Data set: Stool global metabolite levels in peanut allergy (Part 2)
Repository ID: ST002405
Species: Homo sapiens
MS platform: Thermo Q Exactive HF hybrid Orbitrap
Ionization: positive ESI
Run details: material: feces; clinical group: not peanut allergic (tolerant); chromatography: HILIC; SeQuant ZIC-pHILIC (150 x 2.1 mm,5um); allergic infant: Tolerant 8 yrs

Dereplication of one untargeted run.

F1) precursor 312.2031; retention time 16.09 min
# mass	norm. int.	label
312.2032	100	C14H26N5O3+ (precursor)
300.3670	2
295.1774	3	C14H23N4O3+ (NH3 lost)
278.1496	1
260.1404	2
253.1543	6	C13H21N2O3+ (CH5N3 lost)
222.1715	15	C11H20N5+ (C3H6O3 lost)
205.1450	1	C11H17N4+
187.1223	1	C12H15N2+
175.1234	1	C11H15N2+
163.1230	13	C10H15N2+
162.1153	3	C10H14N2+•
161.1075	4	C10H13N2+
154.1140	1
148.0996	1
147.0918	6	C9H11N2+
146.0838	1
139.0871	3	C7H11N2O+
135.0920	3	C8H11N2+
134.0837	1
133.0763	1	C8H9N2+
122.0843	3	C7H10N2+•
121.0762	3	C7H9N2+
107.8772	1
95.0612	1	C5H7N2+
84.0813	1	C5H10N+
77.9428	1
77.0529	1
Call: Formula C14H25N5O3 ([M+H]+), rings plus double bonds: 5. No structure assigned.

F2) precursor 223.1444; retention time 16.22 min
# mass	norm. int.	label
223.1444	90	C12H19N2O2+ (precursor)
178.1233	5	C11H16NO+ (CH3NO lost)
164.1270	4
149.0237	4
130.0864	46	C6H12NO2+ (C6H7N lost)
94.0658	61	C6H8N+
84.0815	100	C5H10N+
83.9194	4
67.0550	6	C5H7+
56.0504	3
Call: Ion formula C12H19N2O2+; adduct and structure open.

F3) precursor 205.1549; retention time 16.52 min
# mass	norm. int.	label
205.1548	100	C9H21N2O3+ (precursor)
142.1227	4	C8H16NO+ (CH5NO2 lost)
130.0865	58	C6H12NO2+ (C3H9NO lost)
107.8753	3
84.0815	84	C5H10N+
70.0659	3
67.0550	3
Call: Likely formula C9H20N2O3 ([M+H]+, ion C9H21N2O3+). Class: Carboxylic acids and derivatives.
Ranked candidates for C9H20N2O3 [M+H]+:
- 2-amino-6-(1-hydroxypropan-2-ylamino)hexanoic acid, CC(CO)NCCCCC(N)C(=O)O 30%
- CC(O)CNCCCCC(N)C(=O)O (in silico) 9%
- 2-amino-6-(3-hydroxypropylamino)hexanoic acid, NC(CCCCNCCCO)C(=O)O 5%
- not listed 56%

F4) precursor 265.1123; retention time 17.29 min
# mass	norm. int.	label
265.1117	5	C12H17N4OS+ (precursor)
144.0479	26	C6H10NOS+
122.0716	100	C6H8N3+
81.0456	11	C4H5N2+
80.0504	3
Call: Ion formula C12H17N4OS+; adduct and structure open.

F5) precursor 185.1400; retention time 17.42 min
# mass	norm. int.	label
185.1402	54	C8H17N4O+ (precursor)
168.1133	68	C8H14N3O+ (NH3 lost)
114.0665	18	C4H8N3O+ (C4H9N lost)
97.0766	7	C5H9N2+ (C3H8N2O lost)
72.0816	100	C4H10N+
Call: Likely formula C8H16N4O ([M+H]+, ion C8H17N4O+).

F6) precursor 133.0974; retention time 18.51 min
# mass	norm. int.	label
133.0973	3	C5H13N2O2+ (precursor)
116.0711	48	C5H10NO2+ (NH3 lost)
107.8722	4
87.1002	4
70.0659	100	C4H8N+ (CH5NO2 lost)
Call: Likely formula C5H12N2O2 ([M+H]+, ion C5H13N2O2+). Class: Carboxylic acids and derivatives.
Ranked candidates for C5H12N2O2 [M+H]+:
- Ornithine, NCCCC(N)C(=O)O 41%
- not listed 59%
